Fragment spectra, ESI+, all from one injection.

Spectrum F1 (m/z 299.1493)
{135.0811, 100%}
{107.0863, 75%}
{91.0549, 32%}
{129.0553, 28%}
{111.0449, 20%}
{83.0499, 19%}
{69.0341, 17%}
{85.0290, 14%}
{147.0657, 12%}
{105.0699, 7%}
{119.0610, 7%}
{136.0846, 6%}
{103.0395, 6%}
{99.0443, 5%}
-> Likely formula C15H22O6 ([M+H]+, ion C15H23O6+). (p = 0.96). RT 318 s.
Assigned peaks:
m/z 69.0341 C4H5O+
m/z 83.0499 C5H7O+
m/z 85.0290 C4H5O2+
m/z 91.0549 C7H7+
m/z 99.0443 C5H7O2+
m/z 103.0395 C4H7O3+
m/z 105.0699 C8H9+
m/z 107.0863 C8H11+
m/z 111.0449 C6H7O2+
m/z 129.0553 C6H9O3+
m/z 135.0811 C9H11O+
m/z 147.0657 C6H11O4+
Candidates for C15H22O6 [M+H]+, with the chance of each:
Cc1ccc(C2OCC(O)C(C(O)C(O)CO)O2)cc1C 17%
Cc1ccc(C2OC(CO)C(O)C(C(O)CO)O2)cc1C 8%
Cc1ccc(C2OCC(O)C(C(O)C(O)CO)O2)c(C)c1 6%
something else 69%

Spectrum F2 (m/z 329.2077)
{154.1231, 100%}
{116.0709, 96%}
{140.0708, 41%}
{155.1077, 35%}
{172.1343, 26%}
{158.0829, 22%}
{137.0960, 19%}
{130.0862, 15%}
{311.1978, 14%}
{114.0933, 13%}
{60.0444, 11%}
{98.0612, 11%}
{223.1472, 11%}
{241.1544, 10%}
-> Likely formula C16H28N2O5 ([M+H]+, ion C16H29N2O5+). (p = 0.78). RT 320 s.
Assigned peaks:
m/z 60.0444 C2H6NO+
m/z 98.0612 C5H8NO+
m/z 116.0709 C5H10NO2+
m/z 130.0862 C6H12NO2+
m/z 137.0960 C9H13O+
m/z 140.0708 C7H10NO2+
m/z 154.1231 C9H16NO+
m/z 155.1077 C9H15O2+
m/z 158.0829 C7H12NO3+
m/z 172.1343 C9H18NO2+
m/z 241.1544 C12H21N2O3+
m/z 311.1978 C16H27N2O4+
Candidates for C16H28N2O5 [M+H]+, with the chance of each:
CCCC(=O)NC(CO)C(=O)NC(CC(C)C)C(=O)C1(C)CO1 20%
something else 80%

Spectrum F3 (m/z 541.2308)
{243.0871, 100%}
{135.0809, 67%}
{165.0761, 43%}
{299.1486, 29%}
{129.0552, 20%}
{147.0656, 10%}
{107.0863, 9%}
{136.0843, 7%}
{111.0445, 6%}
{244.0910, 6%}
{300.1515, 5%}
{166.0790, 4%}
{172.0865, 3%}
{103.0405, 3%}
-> Unknown. RT 320 s.

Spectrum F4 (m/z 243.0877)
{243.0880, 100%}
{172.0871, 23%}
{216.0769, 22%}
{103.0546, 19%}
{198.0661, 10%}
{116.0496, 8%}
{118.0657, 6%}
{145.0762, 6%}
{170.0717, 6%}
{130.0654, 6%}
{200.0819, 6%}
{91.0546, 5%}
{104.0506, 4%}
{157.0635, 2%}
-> Neutral formula C12H10N4O2 ([M+H]+); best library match lumichrome, SMILES Cc1cc2nc3nc(O)nc(O)c3nc2cc1C. Isomers are not excluded. Possibly an in-source product of F3. RT 320 s.
Assigned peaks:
m/z 91.0546 C7H7+
m/z 103.0546 C8H7+
m/z 104.0506 C7H6N+
m/z 116.0496 C8H6N+
m/z 118.0657 C8H8N+
m/z 130.0654 C9H8N+
m/z 145.0762 C9H9N2+
m/z 170.0717 C10H8N3+
m/z 172.0871 C10H10N3+
m/z 198.0661 C11H8N3O+
m/z 200.0819 C11H10N3O+
m/z 216.0769 C11H10N3O2+
m/z 243.0880 C12H11N4O2+ (precursor)

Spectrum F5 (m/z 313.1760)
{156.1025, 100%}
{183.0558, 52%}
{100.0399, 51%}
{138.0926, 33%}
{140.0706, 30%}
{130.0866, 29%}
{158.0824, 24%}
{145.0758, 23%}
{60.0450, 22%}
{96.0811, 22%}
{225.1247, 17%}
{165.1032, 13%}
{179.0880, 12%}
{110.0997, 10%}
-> The ion is C15H25N2O5+. (p = 0.96). RT 322 s.
Assigned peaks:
m/z 60.0450 C2H6NO+
m/z 96.0811 C6H10N+
m/z 100.0399 C4H6NO2+
m/z 130.0866 C6H12NO2+
m/z 138.0926 C8H12NO+
m/z 140.0706 C7H10NO2+
m/z 145.0758 C9H9N2+
m/z 156.1025 C8H14NO2+
m/z 158.0824 C7H12NO3+
m/z 165.1032 C9H13N2O+
m/z 225.1247 C11H17N2O3+

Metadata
Organism or sample type: Streptomyces sp. BRA-346
Mass spectrometer: ESI-qQTOF Impact II
Study design: Streptomyces sp. BRA-346 was cultured in A1 medium with or without chemical elicitors to induce epoxyketone peptide production. Crude ethyl acetate extracts and 50% methanol C8 fractions were compared by UPLC-MS/MS and molecular networking.
Sample metadata: medium: A1 medium; dose: 100 ug/ml; treatment: ampicillin
Dataset: Streptomyces sp. BRA-346 ChemicalElicitation
MassIVE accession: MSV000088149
